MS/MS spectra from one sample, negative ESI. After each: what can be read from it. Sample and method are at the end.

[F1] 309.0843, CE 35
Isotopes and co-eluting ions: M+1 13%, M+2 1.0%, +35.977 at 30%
strong (>30%): 135.0308 [C5H3N4O-] 149.0464 [C6H5N4O-] 177.0414 [C7H5N4O2-]
medium (5-30%): 92.0251 [C4H2N3-] 134.0229 267.0730 [C10H11N4O5- loss of C2H2O] 309.0833 [C12H13N4O6- precursor]
weak (<5%): 59.0134 [C2H3O2-] 79.0297 106.0405 [C5H4N3-] 108.0196 139.9680 203.0570 231.0519 [C10H7N4O3- loss of C2H6O3]
Interpretation: Ion C12H13N4O6-, likely [M-H]- of C12H14N4O6; structure open. RT 112 s.
Candidates for C12H14N4O6 [M-H]-, with the chance of each: 0.22 CC(=O)OCC1OC(n2cnc3c(=O)[nH]cnc32)C(O)C1O | 0.78 none of these

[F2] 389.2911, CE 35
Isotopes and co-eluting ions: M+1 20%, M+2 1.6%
strong (>30%): 59.0135 [C2H3O2-]
Interpretation: Composition C21H41O6-; not identified further. RT 107 s.

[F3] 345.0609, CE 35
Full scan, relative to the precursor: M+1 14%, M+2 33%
strong (>30%): 135.0308 [C5H3N4O-] 149.0465 [C6H5N4O-] 177.0414 [C7H5N4O2-] 309.0836 [C12H13N4O6- loss of HCl]
medium (5-30%): 203.0570 [C9H7N4O2-] 231.0522 [C10H7N4O3-] 249.0630 267.0732 [C10H11N4O5- loss of C2H3ClO]
weak (<5%): 92.0249 106.0407 108.0197 134.0228 310.0854
Interpretation: Ion C12H14ClN4O6-, likely [M+Cl]- of C12H14N4O6; structure open. RT 114 s.
Candidates for C12H14N4O6 [M+Cl]-, with the chance of each: 0.10 CC(=O)OCC1OC(n2cnc3c(=O)[nH]cnc32)C(O)C1O | 0.90 none of these

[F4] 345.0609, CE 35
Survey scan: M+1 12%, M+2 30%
strong (>30%): 135.0308 [C5H3N4O-] 149.0464 [C6H5N4O-] 177.0414 [C7H5N4O2-] 309.0836 [C12H13N4O6- loss of HCl]
medium (5-30%): 231.0519 [C10H7N4O3-] 249.0625 [C10H9N4O4- loss of C2H5ClO2] 267.0731 [C10H11N4O5- loss of C2H3ClO]
weak (<5%): 92.0251 134.0230 178.0447 203.0570
Interpretation: Ion C12H14ClN4O6-, likely [M+Cl]- of C12H14N4O6; structure open. RT 101 s.
Candidates for C12H14N4O6 [M+Cl]-, with the chance of each: 0.10 CC(=O)OCC1OC(n2cnc3c(=O)[nH]cnc32)C(O)C1O | 0.90 none of these

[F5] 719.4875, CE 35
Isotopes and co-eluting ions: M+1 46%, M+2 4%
strong (>30%): 253.2169 [C16H29O2-] 255.2328 [C16H31O2-] 719.4857 [C38H72O10P- precursor]
medium (5-30%): 152.9953 [C3H6O5P-]
weak (<5%): 78.9585 149.9847 149.9972 160.1397 705.0133
Interpretation: PG 16:0_16:1, C38H73O10P, [M-H]-; phosphatidylglycerol (or its isomer BMP) by its class-specific fragments. RT 102 s.

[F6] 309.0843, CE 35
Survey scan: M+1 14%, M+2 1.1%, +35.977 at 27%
strong (>30%): 135.0308 [C5H3N4O-] 149.0464 [C6H5N4O-] 177.0414 [C7H5N4O2-]
medium (5-30%): 92.0250 [C4H2N3-] 134.0230 231.0522 [C10H7N4O3- loss of C2H6O3] 267.0731 [C10H11N4O5- loss of C2H2O] 309.0838 [C12H13N4O6- precursor]
weak (<5%): 59.0134 106.0405 108.0198 203.0571
Interpretation: Composition C12H13N4O6-; not identified further. RT 106 s.

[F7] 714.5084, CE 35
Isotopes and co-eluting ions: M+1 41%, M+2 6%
strong (>30%): 253.2169 [C16H29O2-] 281.2482 [C18H33O2-]
medium (5-30%): 714.5076 [C39H73NO8P- precursor]
weak (<5%): 78.9585 140.0113 254.2205 478.2927 [C23H45NO7P-]
Interpretation: [M-H]- of PE 16:1_18:1, C39H74NO8P (rule-based lipid annotation). Chain lengths come from the fragments; sn-positions and double-bond positions are open. RT 107 s.

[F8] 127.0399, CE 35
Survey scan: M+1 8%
strong (>30%): 83.0499 [C5H7O- loss of CO2]
medium (5-30%): 59.0135 [C2H3O2- loss of C4H4O] 61.8872 68.0746 97.0865 98.0472
Interpretation: Composition C6H7O3-; not identified further. RT 104 s.

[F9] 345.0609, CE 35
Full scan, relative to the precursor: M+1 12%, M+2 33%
strong (>30%): 135.0308 [C5H3N4O-] 149.0465 [C6H5N4O-] 177.0414 [C7H5N4O2-] 309.0835 [C12H13N4O6- loss of HCl]
medium (5-30%): 231.0519 [C10H7N4O3-] 249.0624 [C10H9N4O4- loss of C2H5ClO2] 267.0731 [C10H11N4O5- loss of C2H3ClO]
weak (<5%): 59.0134 92.0249 134.0230 203.0569 [C9H7N4O2-]
Interpretation: Ion C12H14ClN4O6-, likely [M+Cl]- of C12H14N4O6; structure open. RT 108 s.
Candidates for C12H14N4O6 [M+Cl]-, with the chance of each: 0.10 CC(=O)OCC1OC(n2cnc3c(=O)[nH]cnc32)C(O)C1O | 0.90 none of these

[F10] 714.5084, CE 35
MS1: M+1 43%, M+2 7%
strong (>30%): 253.2169 [C16H29O2-] 281.2483 [C18H33O2-]
medium (5-30%): 714.5068 [C39H73NO8P- precursor]
weak (<5%): 140.0112 196.0380 254.2202 478.2941
Interpretation: Head-group and chain ions give phosphatidylethanolamine: PE 16:1_18:1, C39H74NO8P, [M-H]-. RT 101 s.

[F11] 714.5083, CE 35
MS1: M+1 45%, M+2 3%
strong (>30%): 253.2169 [C16H29O2-] 281.2482 [C18H33O2-]
medium (5-30%): 714.5075 [C39H73NO8P- precursor]
weak (<5%): 140.0111 [C2H7NO4P-] 196.0375 254.2198
Interpretation: Level 3: PE 16:1_18:1 | C39H74NO8P | [M-H]-. Double-bond positions are not determined. RT 112 s.

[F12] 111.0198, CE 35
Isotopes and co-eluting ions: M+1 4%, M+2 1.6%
strong (>30%): 111.0196 [C4H3N2O2- precursor]
weak (<5%): 67.0297 [C3H3N2- loss of CO2] 68.0137 [C3H2NO- loss of HNCO]
Interpretation: Ion C4H3N2O2-, likely [M-H]- of C4H4N2O2; structure open. RT 102 s.
Candidates for C4H4N2O2 [M-H]-, with the chance of each: 0.15 Uracil, O=c1cc[nH]c(=O)[nH]1 | 0.04 4-hydroxy-1H-pyrimidin-6-one, O=c1cc(O)nc[nH]1 | 0.03 4-methanimidoyl-3H-1,3-oxazol-2-one, N=Cc1coc(=O)[nH]1 | 0.78 none of these

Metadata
Sample origin: Vibrio cholerae
MS platform: Thermo Fusion Orbitrap
Strain: N16961 background
Material: bacterial cells
Method: hilic neg
Sample: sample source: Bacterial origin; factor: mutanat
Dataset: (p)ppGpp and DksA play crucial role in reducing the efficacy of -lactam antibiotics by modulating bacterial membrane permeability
